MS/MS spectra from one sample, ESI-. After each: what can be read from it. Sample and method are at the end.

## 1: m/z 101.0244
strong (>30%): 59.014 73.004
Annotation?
Composition C4H5O3-; not identified further. Another ion of the same compound would help confirm this. Eluted at 13.9 min. Collision energy 40.
Fragment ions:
  59.014 = C2H3O2- loss of C2H2O

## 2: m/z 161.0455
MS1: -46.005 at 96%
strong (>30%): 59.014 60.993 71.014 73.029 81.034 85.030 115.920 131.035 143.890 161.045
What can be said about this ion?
Composition C6H9O5-; not identified further. Eluted at 14.0 min. Collision energy 40.
Fragment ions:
  59.014 = C2H3O2-
  60.993 = CHO3-
  71.014 = C3H3O2- loss of C3H6O3
  73.029 = C3H5O2- loss of C3H4O3
  81.034 = C5H5O- loss of CH4O4
  85.030 = C4H5O2- loss of C2H4O3
  131.035 = C5H7O4- loss of CH2O
  161.045 = C6H9O5- (precursor)

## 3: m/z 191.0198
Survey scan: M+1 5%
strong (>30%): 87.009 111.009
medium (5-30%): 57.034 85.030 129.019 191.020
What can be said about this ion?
[M-H]- of Citric acid (C6H8O7); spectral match. O=C(O)CC(O)(CC(=O)O)C(=O)O. Eluted at 14.0 min. Collision energy 40.
Fragment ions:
  57.034 = C3H5O-
  85.030 = C4H5O2-
  87.009 = C3H3O3-
  111.009 = C5H3O3- loss of CH4O4
  129.019 = C5H5O4- loss of CH2O3
  191.020 = C6H7O7- (precursor)

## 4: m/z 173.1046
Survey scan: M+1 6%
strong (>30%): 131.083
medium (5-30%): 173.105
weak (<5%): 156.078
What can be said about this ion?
[M-H]- of C6H14N4O2: Arginine, NC(N)=NCCCC(N)C(=O)O. Class: Carboxylic acids and derivatives. Eluted at 14.1 min. Collision energy 40.
Fragment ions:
  131.083 = C5H11N2O2- loss of CH2N2
  173.105 = C6H13N4O2- (precursor)
Candidates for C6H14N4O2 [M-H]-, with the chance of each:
  Arginine, NC(N)=NCCCC(N)C(=O)O (92%)
  none of these (8%)

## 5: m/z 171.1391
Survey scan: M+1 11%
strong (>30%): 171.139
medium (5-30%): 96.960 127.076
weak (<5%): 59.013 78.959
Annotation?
C10H19O2-; most likely C10H20O2 as [M-H]-. No structure assigned. Eluted at 14.1 min. Collision energy 40.
Fragment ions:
  59.013 = C2H3O2-
  127.076 = C7H11O2- loss of C3H8
  171.139 = C10H19O2- (precursor)

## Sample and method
Mass spectrometer: Thermo Q Exactive HF-X Orbitrap
Run type: pooled QC
Method: negative ion data-dependent MS/MS
Sample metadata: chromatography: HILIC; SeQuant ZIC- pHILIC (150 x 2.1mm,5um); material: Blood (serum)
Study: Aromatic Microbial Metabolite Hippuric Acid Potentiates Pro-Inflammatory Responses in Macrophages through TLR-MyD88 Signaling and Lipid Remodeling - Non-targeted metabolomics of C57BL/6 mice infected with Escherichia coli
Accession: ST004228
